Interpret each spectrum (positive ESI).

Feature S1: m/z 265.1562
86.096   3
103.054   4
116.071   7 C5H10NO2+
118.087   3
120.082   100 C8H10N+
121.085   11
177.056   3
219.151   3
265.156   11 C14H21N2O3+ precursor
What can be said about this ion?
Composition C14H21N2O3+; not identified further. Retention 2.7 min.

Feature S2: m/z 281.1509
86.096   3 C5H12N+
91.054   3
118.089   3
119.049   10 C8H7O+
136.028   4
136.077   100 C8H10NO+
137.048   3
137.080   13
175.088   5
182.086   4
188.985   4
221.093   3
234.986   3
281.149   13 C14H21N2O4+ precursor
What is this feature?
C14H20N2O4, [M+H]+: Tyrosyl-Valine or an isomer (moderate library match). CC(C)C(NC(=O)C(N)Cc1ccc(O)cc1)C(=O)O. (Carboxylic acids and derivatives). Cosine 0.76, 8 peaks. Retention 2.3 min.

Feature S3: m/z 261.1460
83.060   8 C4H7N2+
84.045   84 C4H6NO+
86.097   56 C5H12N+
87.103   7
102.057   17 C4H8NO2+
132.105   45
133.104   9
143.120   22
197.130   46 C10H17N2O2+
198.132   14
225.125   12 C11H17N2O3+
242.150   18
243.135   100 C11H19N2O4+
244.136   14
Identity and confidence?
Likely formula C11H20N2O5 ([M+H]+, ion C11H21N2O5+). Retention 1.6 min.
Possible structures for C11H20N2O5 [M+H]+ (probability): glutamylisoleucine, CCC(C)C(NC(=O)C(N)CCC(=O)O)C(=O)O, p=0.43; Glu-Leu, CC(C)CC(NC(=O)C(N)CCC(=O)O)C(=O)O, p=0.03; gamma-Glu-Ile, CCC(C)C(NC(=O)CCC(N)C(=O)O)C(=O)O, p=0.03; not listed, p=0.51

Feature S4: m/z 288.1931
99.045   3
143.119   5 C7H15N2O+
165.914   3
171.151   100 C9H19N2O+
172.155   5
173.129   5 C8H17N2O2+
184.975   3
187.147   8
189.125   24 C8H17N2O3+
199.146   36 C10H19N2O2+
200.148   7
201.120   3
201.152   3
202.131   3
Annotation?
Likely formula C13H25N3O4 ([M+H]+, ion C13H26N3O4+). Retention 1.4 min.
Possible structures for C13H25N3O4 [M+H]+ (probability): Val-Val-Ala, CC(NC(=O)C(NC(=O)C(N)C(C)C)C(C)C)C(=O)O, p=0.18; not listed, p=0.82

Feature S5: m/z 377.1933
84.081   20 C5H10N+
86.097   27 C5H12N+
116.070   17
129.103   15 C6H13N2O+
146.062   12 C9H8NO+
150.093   15 C9H12NO+
198.117   20 C13H14N2+•
215.140   16 C10H19N2O3+
216.125   71 C10H18NO4+
293.152   40 C15H21N2O4+
341.173   100 C16H25N2O6+
342.180   10 C16H26N2O6+•
359.183   31 C16H27N2O7+
377.194   24 C16H29N2O8+ precursor
What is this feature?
Likely formula C16H28N2O8 ([M+H]+, ion C16H29N2O8+). Retention 2.5 min.

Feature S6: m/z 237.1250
84.081   9 C5H10N+
86.097   13 C5H12N+
103.054   5 C8H7+
120.082   85 C8H10N+
121.083   4
129.107   5
147.113   3
149.057   3
163.078   3
166.088   100 C9H12NO2+
167.092   13
185.097   2
191.118   7 C11H15N2O+
237.126   10 C12H17N2O3+ precursor
Identity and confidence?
Likely formula C12H16N2O3 ([M+H]+, ion C12H17N2O3+). Class: Carboxylic acids and derivatives. Retention 2.5 min.
Possible structures for C12H16N2O3 [M+H]+ (probability): Ala-phe, CC(N)C(=O)NC(Cc1ccccc1)C(=O)O, p=0.29; not listed, p=0.71

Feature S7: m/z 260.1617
84.046   100 C4H6NO+
84.080   17 C5H10N+
86.097   65 C5H12N+
118.086   12
131.985   12
132.102   51 C6H14NO2+
142.084   12
152.107   16
157.136   46
185.135   18
197.131   85 C10H17N2O2+
241.121   12
242.154   76
243.136   82 C11H19N2O4+
Best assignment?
Likely formula C11H21N3O4 ([M+H]+, ion C11H22N3O4+). Class: Carboxylic acids and derivatives. Retention 1.2 min.

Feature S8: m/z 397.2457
86.097   63 C5H12N+
110.072   22 C5H8N3+
116.071   13 C5H10NO2+
120.081   22 C8H10N+
126.057   14
129.103   20 C6H13N2O+
183.150   83 C10H19N2O+
187.109   100 C8H15N2O3+
211.147   93 C11H19N2O2+
212.150   12
213.126   14 C10H17N2O3+
217.119   17 C9H17N2O4+
284.161   84 C13H22N3O4+
397.248   36 C19H33N4O5+ precursor
Annotation?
Likely formula C19H32N4O5 ([M+H]+, ion C19H33N4O5+). Retention 2.7 min.
Possible structures for C19H32N4O5 [M+H]+ (probability): CCC(C)C(N)C(=O)N1CCCC1C(=O)N1CCCC1C(=O)NC(C)C(=O)O (in silico), p=0.09; CC(C)CC(N)C(=O)N1CCCC1C(=O)N1CCCC1C(=O)NC(C)C(=O)O (in silico), p=0.08; not listed, p=0.83

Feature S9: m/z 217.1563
84.081   3
86.097   31 C5H12N+
116.072   11 C5H10NO2+
117.076   5
118.089   20
119.090   5
128.110   4
128.988   4
132.103   79 C6H14NO2+
171.150   12 C9H19N2O+
173.131   60 C8H17N2O2+
199.140   4
201.124   11 C9H17N2O3+
217.157   100 C10H21N2O3+ precursor
Identity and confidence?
Likely formula C10H20N2O3 ([M+H]+, ion C10H21N2O3+). Class: Carboxylic acids and derivatives. Retention 1.1 min.

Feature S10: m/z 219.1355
86.097   41 C5H12N+
87.105   3
120.082   2
132.103   100 C6H14NO2+
133.108   11
136.953   3
173.130   73 C8H17N2O2+
174.132   5
193.002   3
201.126   16 C9H17N2O3+
202.020   3
202.132   4
219.136   81 C9H19N2O4+ precursor
Annotation?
[M+H]+ of C9H18N2O4. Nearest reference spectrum Serylleucine, CC(C)CC(NC(=O)C(N)CO)C(=O)O; the fit is partial, so an isomer is as likely. Belongs to Organic acids and derivatives / Carboxylic acids and derivatives. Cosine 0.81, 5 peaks. Retention 1.1 min.

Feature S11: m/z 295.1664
84.081   2
86.097   16 C5H12N+
91.054   12 C7H7+
118.067   2
119.050   16 C8H7O+
120.083   3
121.066   4 C8H9O+
132.103   4 C6H14NO2+
136.077   100 C8H10NO+
137.080   10
163.046   2
248.129   2
249.163   4 C14H21N2O2+
295.168   7 C15H23N2O4+ precursor
Best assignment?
C15H22N2O4, seen as [M+H]+. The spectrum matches H-Tyr-Leu-OH, CC(C)CC(NC(=O)C(N)Cc1ccc(O)cc1)C(=O)O (MSI level 2). The isomer H-Tyr-Ile-OH (CCC(C)C(NC(=O)C(N)Cc1ccc(O)cc1)C(=O)O) fits about as well. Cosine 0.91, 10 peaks. Retention 2.7 min.

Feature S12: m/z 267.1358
84.081   34 C5H10N+
86.096   46 C5H12N+
120.082   100 C8H10N+
121.088   15
129.105   31
136.076   19 C8H10NO+
147.116   14
166.088   95 C9H12NO2+
175.119   16
177.103   22 C10H13N2O+
204.134   14
221.132   16
249.127   15 C13H17N2O3+
267.136   30 C13H19N2O4+ precursor
Which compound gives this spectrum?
H-Thr-Phe-OH, CC(O)C(N)C(=O)NC(Cc1ccccc1)C(=O)O or a close isomer (C13H18N2O4, [M+H]+). Retention 2.6 min.
Possible structures for C13H18N2O4 [M+H]+ (probability): H-Thr-Phe-OH, CC(O)C(N)C(=O)NC(Cc1ccccc1)C(=O)O, p=0.93; not listed, p=0.07

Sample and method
Source: Homo sapiens
Instrument: maXis
Preparation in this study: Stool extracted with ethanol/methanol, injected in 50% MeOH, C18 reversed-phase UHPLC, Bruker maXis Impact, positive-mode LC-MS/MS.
Run details: clinical group: rotavirus vaccine responder; material: stool; recent antibiotic use: <1 month; extract: ethanol extraction
Dataset: CMI - UVA Fecal Metabolomics 10.11.2018
Repository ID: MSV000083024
